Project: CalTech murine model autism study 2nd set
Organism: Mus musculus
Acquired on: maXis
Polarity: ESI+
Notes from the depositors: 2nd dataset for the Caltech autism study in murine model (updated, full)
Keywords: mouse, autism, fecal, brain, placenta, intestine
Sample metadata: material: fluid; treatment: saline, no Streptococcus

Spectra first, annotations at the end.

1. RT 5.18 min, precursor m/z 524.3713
86.098 = 56 [C5H12N+]; 88.040 = 91 [C3H6NO2+]; 104.108 = 106 [C5H14NO+]; 184.073 = 458 [C5H15NO4P+]; 247.920 = 71
341.302 = 168; 362.880 = 59; 379.419 = 79; 384.121 = 59; 421.273 = 120 [C21H42O6P+]
498.498 = 69; 507.501 = 202; 516.502 = 71; 524.370 = 999 [precursor]
2. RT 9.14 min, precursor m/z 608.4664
87.040 = 55; 104.106 = 242; 179.071 = 60 [C10H11O3+]; 184.072 = 776; 185.079 = 47
302.824 = 45; 360.333 = 45; 398.686 = 70; 588.887 = 53; 590.442 = 62
592.381 = 45; 605.048 = 60; 605.387 = 47; 608.465 = 999 [precursor]
3. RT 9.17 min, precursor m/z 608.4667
86.096 = 50 [C5H12N+]; 104.107 = 224 [C5H14NO+]; 125.003 = 39; 184.075 = 999; 204.873 = 41
280.805 = 38; 284.206 = 41; 313.948 = 38; 423.825 = 35; 435.782 = 39
455.713 = 45; 523.986 = 42; 590.841 = 39; 608.463 = 916 [precursor]
4. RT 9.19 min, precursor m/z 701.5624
87.093 = 33; 104.107 = 48 [C5H14NO+]; 184.073 = 999 [C5H15NO4P+]; 185.078 = 45; 699.479 = 31
699.962 = 35; 701.560 = 298 [precursor]
5. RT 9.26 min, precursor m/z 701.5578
82.944 = 42; 111.936 = 32; 125.002 = 59; 184.073 = 999 [C5H15NO4P+]; 185.076 = 46
200.885 = 31; 262.262 = 32; 619.622 = 38; 699.846 = 31; 699.986 = 32
701.557 = 251 [precursor]
6. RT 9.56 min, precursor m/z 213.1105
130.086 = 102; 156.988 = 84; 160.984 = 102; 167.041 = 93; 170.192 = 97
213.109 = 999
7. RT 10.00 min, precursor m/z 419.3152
85.099 = 75; 127.148 = 262 [C9H19+]; 149.024 = 999 [C8H5O3+]; 150.025 = 122; 167.036 = 171
223.117 = 70; 239.158 = 56; 275.159 = 119; 293.164 = 51; 293.199 = 110
294.168 = 94; 330.833 = 65; 335.812 = 68; 417.276 = 117
8. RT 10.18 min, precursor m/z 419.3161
85.101 = 246 [C6H13+]; 121.033 = 43; 126.919 = 47; 127.150 = 471 [C9H19+]; 148.997 = 84
149.024 = 999 [C8H5O3+]; 167.037 = 43; 190.902 = 47; 205.200 = 52; 223.118 = 66
226.957 = 49; 355.811 = 47; 356.100 = 50; 419.314 = 77 [precursor]
9. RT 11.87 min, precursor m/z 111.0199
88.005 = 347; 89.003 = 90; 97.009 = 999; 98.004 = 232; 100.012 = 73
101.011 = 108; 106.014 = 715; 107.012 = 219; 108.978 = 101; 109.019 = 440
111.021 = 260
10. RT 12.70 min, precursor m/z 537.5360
281.296 = 154 [C18H37N2+]; 282.280 = 999 [C18H36NO+]; 283.283 = 249; 299.306 = 162 [C18H39N2O+]; 300.310 = 41
537.536 = 626 [precursor]
11. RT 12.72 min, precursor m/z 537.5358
281.294 = 143 [C18H37N2+]; 282.279 = 999 [C18H36NO+]; 283.282 = 153; 299.303 = 193; 537.537 = 585 [precursor]

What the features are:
1 (524.3713): Fragments are those of a lysophosphatidylcholine. Mass fits LPC 18:0, C26H54NO7P, as [M+H]+.
2 (608.4664): Level 3: LPC 24:0 | C32H66NO7P | [M+H]+. Branching and the place of the chain on the backbone are not determined.
3 (608.4667): Fragments are those of a lysophosphatidylcholine. Mass fits LPC 24:0, C32H66NO7P, as [M+H]+. Branching and the place of the chain on the backbone are not determined.
4 (701.5624): SM 34:2;O2, C39H77N2O6P, [M+H]+; sphingomyelin by its class-specific fragments. Sum composition; the individual chains are not resolved.
5 (701.5578): sphingomyelin; SM 34:2;O2; C39H77N2O6P; [M+H]+. Only the total of carbons and double bonds is known.
6 (213.1105): Unassigned.
7 (419.3152): Likely formula C26H42O4 ([M+H]+, ion C26H43O4+).
Possible structures for C26H42O4 [M+H]+ (probability): Diisononyl phthalate, CC(C)CCCCCCOC(=O)c1ccccc1C(=O)OCCCCCCC(C)C: 14%; bis(4,5-dimethylheptyl) benzene-1,2-dicarboxylate, CCC(C)C(C)CCCOC(=O)c1ccccc1C(=O)OCCCC(C)C(C)CC: 5%; Octyl decyl phthalate, CCCCCCCCCCOC(=O)c1ccccc1C(=O)OCCCCCCCC: 4%; bis(4,5,5-trimethylhexyl) benzene-1,2-dicarboxylate, CC(CCCOC(=O)c1ccccc1C(=O)OCCCC(C)C(C)(C)C)C(C)(C)C: 3%; Bis(3,5,5-trimethylhexyl) phthalate, CC(CCOC(=O)c1ccccc1C(=O)OCCC(C)CC(C)(C)C)CC(C)(C)C: 3%; not listed: 71%
8 (419.3161): Likely formula C26H42O4 ([M+H]+, ion C26H43O4+).
Possible structures for C26H42O4 [M+H]+ (probability): Diisononyl phthalate, CC(C)CCCCCCOC(=O)c1ccccc1C(=O)OCCCCCCC(C)C: 20%; Octyl decyl phthalate, CCCCCCCCCCOC(=O)c1ccccc1C(=O)OCCCCCCCC: 7%; Dinonyl phthalate, CCCCCCCCCOC(=O)c1ccccc1C(=O)OCCCCCCCCC: 4%; Bis(3,5,5-trimethylhexyl) phthalate, CC(CCOC(=O)c1ccccc1C(=O)OCCC(C)CC(C)(C)C)CC(C)(C)C: 4%; not listed: 65%
9 (111.0199): No annotation.
10 (537.5360): Likely formula C34H68N2O2 ([M+H]+, ion C34H69N2O2+). Class: Fatty Acyls.
Possible structures for C34H68N2O2 [M+H]+ (probability): N-[2-(hexadecanoylamino)ethyl]hexadecanamide, CCCCCCCCCCCCCCCC(=O)NCCNC(=O)CCCCCCCCCCCCCCC: 59%; not listed: 41%
11 (537.5358): Likely formula C34H68N2O2 ([M+H]+, ion C34H69N2O2+). Class: Fatty Acyls.
Possible structures for C34H68N2O2 [M+H]+ (probability): N-[2-(hexadecanoylamino)ethyl]hexadecanamide, CCCCCCCCCCCCCCCC(=O)NCCNC(=O)CCCCCCCCCCCCCCC: 59%; not listed: 41%
